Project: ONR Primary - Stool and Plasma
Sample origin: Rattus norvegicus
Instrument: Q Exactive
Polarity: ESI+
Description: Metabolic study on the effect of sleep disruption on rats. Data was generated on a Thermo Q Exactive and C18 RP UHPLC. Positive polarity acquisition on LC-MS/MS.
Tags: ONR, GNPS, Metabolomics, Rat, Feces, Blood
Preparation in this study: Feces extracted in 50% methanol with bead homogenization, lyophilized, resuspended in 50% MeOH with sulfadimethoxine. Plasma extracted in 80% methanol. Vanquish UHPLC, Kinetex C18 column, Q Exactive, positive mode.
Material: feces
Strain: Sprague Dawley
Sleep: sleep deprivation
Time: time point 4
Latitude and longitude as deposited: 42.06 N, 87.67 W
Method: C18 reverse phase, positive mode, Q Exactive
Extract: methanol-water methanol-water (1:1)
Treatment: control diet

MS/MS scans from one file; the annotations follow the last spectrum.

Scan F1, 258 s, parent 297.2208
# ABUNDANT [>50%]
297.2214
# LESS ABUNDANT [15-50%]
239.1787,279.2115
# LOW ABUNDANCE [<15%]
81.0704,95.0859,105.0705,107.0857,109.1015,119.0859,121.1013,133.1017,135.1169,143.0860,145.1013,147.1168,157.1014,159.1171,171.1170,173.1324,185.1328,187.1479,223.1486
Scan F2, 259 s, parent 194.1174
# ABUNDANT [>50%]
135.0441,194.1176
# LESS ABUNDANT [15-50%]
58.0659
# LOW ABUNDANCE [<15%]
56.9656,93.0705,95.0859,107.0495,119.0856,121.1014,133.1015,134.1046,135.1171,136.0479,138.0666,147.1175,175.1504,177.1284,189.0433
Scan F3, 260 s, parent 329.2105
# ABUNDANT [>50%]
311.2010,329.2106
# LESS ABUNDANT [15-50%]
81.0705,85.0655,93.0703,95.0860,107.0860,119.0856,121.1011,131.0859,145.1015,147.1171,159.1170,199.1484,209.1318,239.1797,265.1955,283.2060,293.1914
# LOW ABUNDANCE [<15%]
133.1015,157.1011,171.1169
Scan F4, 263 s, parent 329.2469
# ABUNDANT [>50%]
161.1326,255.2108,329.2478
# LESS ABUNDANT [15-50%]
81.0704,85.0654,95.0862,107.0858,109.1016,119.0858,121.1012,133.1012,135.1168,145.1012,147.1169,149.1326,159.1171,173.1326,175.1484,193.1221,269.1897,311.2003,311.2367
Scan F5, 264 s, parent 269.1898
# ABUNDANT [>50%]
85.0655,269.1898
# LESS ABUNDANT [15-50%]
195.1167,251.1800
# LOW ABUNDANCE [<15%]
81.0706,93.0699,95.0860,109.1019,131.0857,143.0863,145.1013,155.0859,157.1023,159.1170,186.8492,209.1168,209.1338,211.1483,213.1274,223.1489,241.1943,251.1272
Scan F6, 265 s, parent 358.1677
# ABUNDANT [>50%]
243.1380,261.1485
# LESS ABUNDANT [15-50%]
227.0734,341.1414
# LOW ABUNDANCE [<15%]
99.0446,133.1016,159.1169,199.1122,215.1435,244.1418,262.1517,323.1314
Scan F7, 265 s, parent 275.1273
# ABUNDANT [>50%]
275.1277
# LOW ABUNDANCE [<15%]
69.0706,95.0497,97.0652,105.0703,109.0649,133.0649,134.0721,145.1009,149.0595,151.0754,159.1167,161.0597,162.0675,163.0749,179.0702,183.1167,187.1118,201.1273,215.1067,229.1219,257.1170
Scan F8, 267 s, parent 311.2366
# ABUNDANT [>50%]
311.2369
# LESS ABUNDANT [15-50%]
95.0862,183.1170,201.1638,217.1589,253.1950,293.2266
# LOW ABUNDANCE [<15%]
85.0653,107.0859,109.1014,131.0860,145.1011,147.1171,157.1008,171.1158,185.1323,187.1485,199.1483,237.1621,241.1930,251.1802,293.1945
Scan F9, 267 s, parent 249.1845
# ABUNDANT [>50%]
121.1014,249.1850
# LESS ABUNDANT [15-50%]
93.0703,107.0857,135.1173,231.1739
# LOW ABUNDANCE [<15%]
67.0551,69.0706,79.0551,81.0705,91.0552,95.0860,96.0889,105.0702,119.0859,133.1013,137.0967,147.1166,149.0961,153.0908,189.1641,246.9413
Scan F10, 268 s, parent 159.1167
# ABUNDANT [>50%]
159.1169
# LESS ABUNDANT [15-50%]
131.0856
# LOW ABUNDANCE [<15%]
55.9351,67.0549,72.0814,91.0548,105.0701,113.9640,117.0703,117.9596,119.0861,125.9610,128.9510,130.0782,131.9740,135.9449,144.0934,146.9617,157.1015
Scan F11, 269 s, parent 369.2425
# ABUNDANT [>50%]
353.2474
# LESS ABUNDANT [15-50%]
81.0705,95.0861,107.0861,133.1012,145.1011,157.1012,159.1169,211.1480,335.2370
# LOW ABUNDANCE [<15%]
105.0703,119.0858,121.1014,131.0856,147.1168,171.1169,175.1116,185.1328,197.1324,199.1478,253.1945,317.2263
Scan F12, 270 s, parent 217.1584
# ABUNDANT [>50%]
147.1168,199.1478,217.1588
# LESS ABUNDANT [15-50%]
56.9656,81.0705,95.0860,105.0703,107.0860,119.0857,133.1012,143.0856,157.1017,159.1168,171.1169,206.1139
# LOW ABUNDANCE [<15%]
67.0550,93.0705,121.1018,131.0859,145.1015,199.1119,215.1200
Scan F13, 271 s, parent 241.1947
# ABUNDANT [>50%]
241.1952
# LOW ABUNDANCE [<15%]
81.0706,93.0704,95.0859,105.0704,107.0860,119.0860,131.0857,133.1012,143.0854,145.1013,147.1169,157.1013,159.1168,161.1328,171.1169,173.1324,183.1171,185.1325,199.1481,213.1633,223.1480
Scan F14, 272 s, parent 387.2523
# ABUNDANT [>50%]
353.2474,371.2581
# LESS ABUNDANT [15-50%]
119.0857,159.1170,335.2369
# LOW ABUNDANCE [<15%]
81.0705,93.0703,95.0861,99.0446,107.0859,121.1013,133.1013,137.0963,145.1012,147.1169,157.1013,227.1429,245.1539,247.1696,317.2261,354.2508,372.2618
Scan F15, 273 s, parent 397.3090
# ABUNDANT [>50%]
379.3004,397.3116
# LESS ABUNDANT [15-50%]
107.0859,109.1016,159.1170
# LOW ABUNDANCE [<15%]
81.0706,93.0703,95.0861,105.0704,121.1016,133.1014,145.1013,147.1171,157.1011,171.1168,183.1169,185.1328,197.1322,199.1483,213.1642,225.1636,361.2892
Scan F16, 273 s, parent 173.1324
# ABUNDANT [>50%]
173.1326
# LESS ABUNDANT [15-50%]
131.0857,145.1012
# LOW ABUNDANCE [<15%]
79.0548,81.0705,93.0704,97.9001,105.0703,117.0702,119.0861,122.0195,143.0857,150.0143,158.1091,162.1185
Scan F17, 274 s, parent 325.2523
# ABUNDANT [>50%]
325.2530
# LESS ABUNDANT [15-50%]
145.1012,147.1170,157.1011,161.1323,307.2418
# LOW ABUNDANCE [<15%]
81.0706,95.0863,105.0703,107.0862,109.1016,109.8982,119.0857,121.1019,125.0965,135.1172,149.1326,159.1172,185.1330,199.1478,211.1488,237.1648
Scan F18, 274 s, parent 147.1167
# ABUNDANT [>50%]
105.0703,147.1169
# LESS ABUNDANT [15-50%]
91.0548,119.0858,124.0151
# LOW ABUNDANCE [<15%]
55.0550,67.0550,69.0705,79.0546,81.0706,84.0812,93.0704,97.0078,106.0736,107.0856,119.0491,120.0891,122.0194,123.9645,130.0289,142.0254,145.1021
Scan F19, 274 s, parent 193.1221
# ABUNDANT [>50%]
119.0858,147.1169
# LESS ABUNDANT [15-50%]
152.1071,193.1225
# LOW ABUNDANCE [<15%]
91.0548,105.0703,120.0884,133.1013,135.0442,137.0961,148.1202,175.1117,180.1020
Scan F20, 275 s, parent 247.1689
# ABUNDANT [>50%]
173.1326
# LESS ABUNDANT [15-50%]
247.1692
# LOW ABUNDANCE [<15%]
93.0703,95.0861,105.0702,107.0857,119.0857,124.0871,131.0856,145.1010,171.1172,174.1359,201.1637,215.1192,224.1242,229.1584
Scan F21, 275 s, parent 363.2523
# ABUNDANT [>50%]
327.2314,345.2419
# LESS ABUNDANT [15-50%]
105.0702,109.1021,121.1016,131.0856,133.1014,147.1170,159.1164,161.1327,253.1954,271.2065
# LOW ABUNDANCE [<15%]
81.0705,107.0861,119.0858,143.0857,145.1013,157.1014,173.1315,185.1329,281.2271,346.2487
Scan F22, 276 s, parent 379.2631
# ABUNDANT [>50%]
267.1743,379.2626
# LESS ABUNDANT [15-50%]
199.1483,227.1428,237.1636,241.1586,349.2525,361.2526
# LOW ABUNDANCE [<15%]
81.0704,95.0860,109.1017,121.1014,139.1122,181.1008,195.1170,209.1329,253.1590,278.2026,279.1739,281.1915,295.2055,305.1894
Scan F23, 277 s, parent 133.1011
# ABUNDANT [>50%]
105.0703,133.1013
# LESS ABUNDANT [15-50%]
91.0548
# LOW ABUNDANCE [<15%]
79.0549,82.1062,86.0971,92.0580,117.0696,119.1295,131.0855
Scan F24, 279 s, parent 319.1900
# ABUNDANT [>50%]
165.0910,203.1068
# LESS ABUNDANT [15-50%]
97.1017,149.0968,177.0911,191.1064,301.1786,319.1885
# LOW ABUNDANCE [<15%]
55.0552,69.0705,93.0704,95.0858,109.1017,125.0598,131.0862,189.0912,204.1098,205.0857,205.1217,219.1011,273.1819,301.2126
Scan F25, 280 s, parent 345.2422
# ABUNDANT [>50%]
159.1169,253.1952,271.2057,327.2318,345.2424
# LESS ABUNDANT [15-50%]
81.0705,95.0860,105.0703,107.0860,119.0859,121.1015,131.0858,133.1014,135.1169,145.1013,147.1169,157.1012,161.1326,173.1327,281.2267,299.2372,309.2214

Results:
F1 (297.2208): Ion formula C21H29O+; adduct and structure open. Confidence 1.00.
Peak formulas, by exact mass: 297.2214: C21H29O+ precursor; 279.2115: C21H27+; 223.1486: C17H19+; 187.1479: C14H19+; 185.1328: C14H17+; 173.1324: C13H17+; 171.1170: C13H15+; 159.1171: C12H15+; 157.1014: C12H13+; 147.1168: C11H15+; 145.1013: C11H13+; 143.0860: C11H11+; 135.1169: C10H15+; 133.1017: C10H13+; 121.1013: C9H13+; 119.0859: C9H11+; 109.1015: C8H13+; 107.0857: C8H11+; 105.0705: C8H9+; 95.0859: C7H11+; 81.0704: C6H9+
F2 (194.1174): Ion formula C11H16NO2+; adduct and structure open.
Possible structures for C11H16NO2 [M]+ (probability): (4-carboxyphenyl)methyl-trimethylazanium, C[N+](C)(C)Cc1ccc(C(=O)O)cc1, p=0.30; not listed, p=0.70
Peak formulas, by exact mass: 194.1176: C11H16NO2+ precursor; 135.1171: C10H15+; 135.0441: C8H7O2+; 133.1015: C10H13+; 121.1014: C9H13+; 119.0856: C9H11+; 107.0495: C7H7O+; 58.0659: C3H8N+
F3 (329.2105): Ion formula C21H29O3+; adduct and structure open. Confidence 1.00.
Peak formulas, by exact mass: 329.2106: C21H29O3+ precursor; 311.2010: C21H27O2+; 293.1914: C21H25O+; 283.2060: C20H27O+; 265.1955: C20H25+; 239.1797: C18H23+; 199.1484: C15H19+; 171.1169: C13H15+; 159.1170: C12H15+; 157.1011: C12H13+; 147.1171: C11H15+; 145.1015: C11H13+; 133.1015: C10H13+; 131.0859: C10H11+; 121.1011: C9H13+; 119.0856: C9H11+; 107.0860: C8H11+; 95.0860: C7H11+; 93.0703: C7H9+; 85.0655: C5H9O+; 81.0705: C6H9+
F4 (329.2469): Ion formula C22H33O2+; adduct and structure open. Confidence 1.00.
Peak formulas, by exact mass: 329.2478: C22H33O2+ precursor; 311.2367: C22H31O+; 269.1897: C19H25O+; 255.2108: C19H27+; 193.1221: C12H17O2+; 175.1484: C13H19+; 173.1326: C13H17+; 161.1326: C12H17+; 159.1171: C12H15+; 149.1326: C11H17+; 147.1169: C11H15+; 145.1012: C11H13+; 135.1168: C10H15+; 133.1012: C10H13+; 121.1012: C9H13+; 119.0858: C9H11+; 109.1016: C8H13+; 107.0858: C8H11+; 95.0862: C7H11+; 85.0654: C5H9O+; 81.0704: C6H9+
F5 (269.1898): Ion formula C19H25O+; adduct and structure open.
Peak formulas, by exact mass: 269.1898: C19H25O+ precursor; 251.1800: C19H23+; 223.1489: C17H19+; 213.1274: C15H17O+; 211.1483: C16H19+; 209.1338: C16H17+; 195.1167: C15H15+; 159.1170: C12H15+; 157.1023: C12H13+; 155.0859: C12H11+; 145.1013: C11H13+; 143.0863: C11H11+; 131.0857: C10H11+; 109.1019: C8H13+; 95.0860: C7H11+; 93.0699: C7H9+; 85.0655: C5H9O+; 81.0706: C6H9+
F6 (358.1677): Ion formula C17H28NO5S+; adduct and structure open.
Peak formulas, by exact mass: 341.1414: C17H25O5S+; 261.1485: C16H21O3+; 243.1380: C16H19O2+; 227.0734: C11H15O3S+; 215.1435: C15H19O+; 199.1122: C14H15O+; 133.1016: C10H13+; 99.0446: C5H7O2+
F7 (275.1273): Ion formula C16H19O4+; adduct and structure open. Confidence 1.00.
Peak formulas, by exact mass: 275.1277: C16H19O4+ precursor; 257.1170: C16H17O3+; 229.1219: C15H17O2+; 215.1067: C14H15O2+; 201.1273: C14H17O+; 187.1118: C13H15O+; 183.1167: C14H15+; 179.0702: C10H11O3+; 163.0749: C10H11O2+; 162.0675: C10H10O2+•; 161.0597: C10H9O2+; 159.1167: C12H15+; 151.0754: C9H11O2+; 149.0595: C9H9O2+; 145.1009: C11H13+; 133.0649: C9H9O+; 109.0649: C7H9O+; 105.0703: C8H9+; 97.0652: C6H9O+; 95.0497: C6H7O+; 69.0706: C5H9+
F8 (311.2366): Ion formula C22H31O+; adduct and structure open. Confidence 0.99.
Peak formulas, by exact mass: 311.2369: C22H31O+ precursor; 293.2266: C22H29+; 253.1950: C19H25+; 251.1802: C19H23+; 217.1589: C15H21O+; 201.1638: C15H21+; 199.1483: C15H19+; 187.1485: C14H19+; 185.1323: C14H17+; 183.1170: C14H15+; 157.1008: C12H13+; 147.1171: C11H15+; 145.1011: C11H13+; 131.0860: C10H11+; 109.1014: C8H13+; 107.0859: C8H11+; 95.0862: C7H11+; 85.0653: C5H9O+
F9 (249.1845): Ion formula C16H25O2+; adduct and structure open. Confidence 1.00.
Peak formulas, by exact mass: 249.1850: C16H25O2+ precursor; 231.1739: C16H23O+; 189.1641: C14H21+; 153.0908: C9H13O2+; 149.0961: C10H13O+; 147.1166: C11H15+; 137.0967: C9H13O+; 135.1173: C10H15+; 133.1013: C10H13+; 121.1014: C9H13+; 119.0859: C9H11+; 107.0857: C8H11+; 105.0702: C8H9+; 95.0860: C7H11+; 93.0703: C7H9+; 91.0552: C7H7+; 81.0705: C6H9+; 79.0551: C6H7+; 69.0706: C5H9+; 67.0551: C5H7+
F10 (159.1167): Ion formula C12H15+; adduct and structure open. Confidence 1.00.
Possible structures for C12H16O [M+H-H2O]+ (probability): 4,6-dimethyl-1,2,3,4-tetrahydronaphthalen-1-ol, Cc1ccc2c(c1)C(C)CCC2O, p=0.09; 1,6-dimethyl-3,4-dihydro-2H-naphthalen-1-ol, Cc1ccc2c(c1)CCCC2(C)O, p=0.09; 4,5-dimethyl-1,2,3,4-tetrahydronaphthalen-1-ol, Cc1cccc2c1C(C)CCC2O, p=0.05; 2,2,5-trimethyl-1,3-dihydroinden-1-ol, Cc1ccc2c(c1)CC(C)(C)C2O, p=0.03; not listed, p=0.74
Peak formulas, by exact mass: 159.1169: C12H15+ precursor; 144.0934: C11H12+•; 131.0856: C10H11+; 119.0861: C9H11+; 117.0703: C9H9+; 105.0701: C8H9+; 91.0548: C7H7+; 67.0549: C5H7+
F11 (369.2425): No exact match. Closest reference: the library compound, CC(C=CC(=O)O)C1CCC2C3C(=O)CC4CC(O)CCC4(C)C3CCC12C ([M+H-H2O]+ 371.2581), shifted by -2.0157 (-H2). That gives C24H33O3+. The formula is firmer than the structure.
Peak formulas, by exact mass: 211.1480: C16H19+; 199.1478: C15H19+; 197.1324: C15H17+; 185.1328: C14H17+; 175.1116: C12H15O+; 171.1169: C13H15+; 159.1169: C12H15+; 157.1012: C12H13+; 147.1168: C11H15+; 145.1011: C11H13+; 133.1012: C10H13+; 131.0856: C10H11+; 119.0858: C9H11+; 107.0861: C8H11+; 105.0703: C8H9+
F12 (217.1584): Ion formula C15H21O+; adduct and structure open.
Peak formulas, by exact mass: 217.1588: C15H21O+ precursor; 199.1478: C15H19+; 171.1169: C13H15+; 159.1168: C12H15+; 157.1017: C12H13+; 147.1168: C11H15+; 145.1015: C11H13+; 143.0856: C11H11+; 133.1012: C10H13+; 131.0859: C10H11+; 121.1018: C9H13+; 119.0857: C9H11+; 107.0860: C8H11+; 105.0703: C8H9+; 95.0860: C7H11+; 93.0705: C7H9+; 81.0705: C6H9+; 67.0550: C5H7+
F13 (241.1947): Ion formula C18H25+; adduct and structure open. Confidence 1.00.
Peak formulas, by exact mass: 241.1952: C18H25+ precursor; 213.1633: C16H21+; 199.1481: C15H19+; 185.1325: C14H17+; 183.1171: C14H15+; 173.1324: C13H17+; 171.1169: C13H15+; 161.1328: C12H17+; 159.1168: C12H15+; 157.1013: C12H13+; 147.1169: C11H15+; 145.1013: C11H13+; 143.0854: C11H11+; 133.1012: C10H13+; 131.0857: C10H11+; 119.0860: C9H11+; 107.0860: C8H11+; 105.0704: C8H9+; 95.0859: C7H11+; 93.0704: C7H9+; 81.0706: C6H9+
F14 (387.2523): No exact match. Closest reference: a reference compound, CC(CCC(=O)O)C1CCC2C3C(=O)CC4CC(=O)CCC4(C)C3CCC12C ([M+H]+ 389.2686), shifted by -2.0157 (-H2). That gives C24H34O4 ([M+H]+). Probably two fewer hydrogens (one more ring or double bond); the site is not known. The link is tentative.
Peak formulas, by exact mass: 227.1429: C16H19O+; 159.1170: C12H15+; 157.1013: C12H13+; 147.1169: C11H15+; 145.1012: C11H13+; 133.1013: C10H13+; 121.1013: C9H13+; 119.0857: C9H11+; 107.0859: C8H11+; 95.0861: C7H11+; 93.0703: C7H9+; 81.0705: C6H9+
F15 (397.3090): Ion formula C27H41O2+; adduct and structure open. Class: Steroids and steroid derivatives.
Peak formulas, by exact mass: 397.3116: C27H41O2+ precursor; 379.3004: C27H39O+; 361.2892: C27H37+; 225.1636: C17H21+; 213.1642: C16H21+; 199.1483: C15H19+; 197.1322: C15H17+; 185.1328: C14H17+; 183.1169: C14H15+; 171.1168: C13H15+; 159.1170: C12H15+; 157.1011: C12H13+; 147.1171: C11H15+; 145.1013: C11H13+; 133.1014: C10H13+; 121.1016: C9H13+; 109.1016: C8H13+; 107.0859: C8H11+; 105.0704: C8H9+; 95.0861: C7H11+; 93.0703: C7H9+; 81.0706: C6H9+
F16 (173.1324): Ion formula C13H17+; adduct and structure open.
Possible structures (probability): 4,6,7-trimethyl-1,2,3,4-tetrahydronaphthalen-1-ol, Cc1cc2c(cc1C)C(O)CCC2C as [M+H-H2O]+, p=0.10; 2,2,4,7-tetramethyl-1,3-dihydroinden-1-ol, Cc1ccc(C)c2c1CC(C)(C)C2O as [M+H-H2O]+, p=0.04; 1,1,6-Trimethyl-1,2-dihydronaphthalene, Cc1ccc2c(c1)C=CCC2(C)C as [M+H]+, p=0.03; not listed, p=0.83
Peak formulas, by exact mass: 173.1326: C13H17+ precursor; 158.1091: C12H14+•; 145.1012: C11H13+; 143.0857: C11H11+; 131.0857: C10H11+; 119.0861: C9H11+; 117.0702: C9H9+; 105.0703: C8H9+; 93.0704: C7H9+; 81.0705: C6H9+; 79.0548: C6H7+
F17 (325.2523): Ion formula C23H33O+; adduct and structure open. Confidence 0.99.
Peak formulas, by exact mass: 325.2530: C23H33O+ precursor; 307.2418: C23H31+; 237.1648: C18H21+; 211.1488: C16H19+; 199.1478: C15H19+; 185.1330: C14H17+; 161.1323: C12H17+; 159.1172: C12H15+; 157.1011: C12H13+; 149.1326: C11H17+; 147.1170: C11H15+; 145.1012: C11H13+; 135.1172: C10H15+; 125.0965: C8H13O+; 121.1019: C9H13+; 119.0857: C9H11+; 109.1016: C8H13+; 107.0862: C8H11+; 105.0703: C8H9+; 95.0863: C7H11+; 81.0706: C6H9+
F18 (147.1167): Ion formula C11H15+; adduct and structure open. Confidence 1.00.
Peak formulas, by exact mass: 147.1169: C11H15+ precursor; 119.0858: C9H11+; 105.0703: C8H9+; 91.0548: C7H7+; 81.0706: C6H9+; 69.0705: C5H9+; 67.0550: C5H7+; 55.0550: C4H7+
F19 (193.1221): Likely formula C12H16O2 ([M+H]+, ion C12H17O2+).
Peak formulas, by exact mass: 193.1225: C12H17O2+ precursor; 175.1117: C12H15O+; 147.1169: C11H15+; 135.0442: C8H7O2+; 133.1013: C10H13+; 119.0858: C9H11+; 105.0703: C8H9+; 91.0548: C7H7+
F20 (247.1689): Ion formula C16H23O2+; adduct and structure open. Confidence 1.00.
Peak formulas, by exact mass: 247.1692: C16H23O2+ precursor; 229.1584: C16H21O+; 201.1637: C15H21+; 173.1326: C13H17+; 171.1172: C13H15+; 145.1010: C11H13+; 131.0856: C10H11+; 105.0702: C8H9+; 95.0861: C7H11+; 93.0703: C7H9+
F21 (363.2523): Likely formula C22H34O4 ([M+H]+, ion C22H35O4+).
Possible structures (probability): Dinorhyocholic acid, CC(C(=O)O)C1CCC2C3C(O)C(O)C4CC(O)CCC4(C)C3CCC12C as [M+H-H2O]+, p=0.12; CC1C(=O)OC2CC3C4CCC5CC(O)C(O)CC5(C)C4CCC3(C)C21 as [M+H]+, p=0.09; CC(C(=O)O)C1CCC2C3CCC4CC(O)CCC4(C)C3C(=O)CC12C as [M+H]+, p=0.08; Dinoravicholic acid, CC(C(=O)O)C1C(O)CC2C3C(O)CC4CC(O)CCC4(C)C3CCC21C as [M+H-H2O]+, p=0.07; not listed, p=0.64
Peak formulas, by exact mass: 345.2419: C22H33O3+; 327.2314: C22H31O2+; 281.2271: C21H29+; 271.2065: C19H27O+; 253.1954: C19H25+; 185.1329: C14H17+; 161.1327: C12H17+; 159.1164: C12H15+; 157.1014: C12H13+; 147.1170: C11H15+; 145.1013: C11H13+; 143.0857: C11H11+; 133.1014: C10H13+; 131.0856: C10H11+; 121.1016: C9H13+; 119.0858: C9H11+; 109.1021: C8H13+; 107.0861: C8H11+; 105.0702: C8H9+; 81.0705: C6H9+
F22 (379.2631): Formula only (level 4): ion C26H35O2+; adduct uncertain.
Peak formulas, by exact mass: 379.2626: C26H35O2+ precursor; 361.2526: C26H33O+; 349.2525: C25H33O+; 295.2055: C21H27O+; 281.1915: C20H25O+; 279.1739: C20H23O+; 278.2026: C21H26+•; 267.1743: C19H23O+; 253.1590: C18H21O+; 241.1586: C17H21O+; 237.1636: C18H21+; 227.1428: C16H19O+; 209.1329: C16H17+; 199.1483: C15H19+; 195.1170: C15H15+; 181.1008: C14H13+; 139.1122: C9H15O+; 121.1014: C9H13+; 109.1017: C8H13+; 95.0860: C7H11+; 81.0704: C6H9+
F23 (133.1011): Ion formula C10H13+; adduct and structure open. Possibly formed in the source. Confidence 1.00.
Peak formulas, by exact mass: 133.1013: C10H13+ precursor; 117.0696: C9H9+; 105.0703: C8H9+; 91.0548: C7H7+; 79.0549: C6H7+
F24 (319.1900): Ion formula C19H27O4+; adduct and structure open.
Peak formulas, by exact mass: 319.1885: C19H27O4+ precursor; 219.1011: C13H15O3+; 205.0857: C12H13O3+; 203.1068: C13H15O2+; 191.1064: C12H15O2+; 189.0912: C12H13O2+; 177.0911: C11H13O2+; 165.0910: C10H13O2+; 149.0968: C10H13O+; 131.0862: C10H11+; 125.0598: C7H9O2+; 109.1017: C8H13+; 97.1017: C7H13+; 95.0858: C7H11+; 93.0704: C7H9+; 69.0705: C5H9+; 55.0552: C4H7+
F25 (345.2422): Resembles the [M+H-H2O]+ spectrum of Deoxycholic acid (CC(CCC(=O)O)C1CCC2C3CCC4CC(O)CCC4(C)C3CC(O)C12C, m/z 375.2894); the precursor differs by -C2H6. That gives C22H33O3+. Treat the relationship as a lead only.
Peak formulas, by exact mass: 345.2424: C22H33O3+ precursor; 327.2318: C22H31O2+; 309.2214: C22H29O+; 281.2267: C21H29+; 173.1327: C13H17+; 161.1326: C12H17+; 159.1169: C12H15+; 157.1012: C12H13+; 147.1169: C11H15+; 145.1013: C11H13+; 135.1169: C10H15+; 133.1014: C10H13+; 131.0858: C10H11+; 121.1015: C9H13+; 119.0859: C9H11+; 107.0860: C8H11+; 105.0703: C8H9+; 95.0860: C7H11+; 81.0705: C6H9+
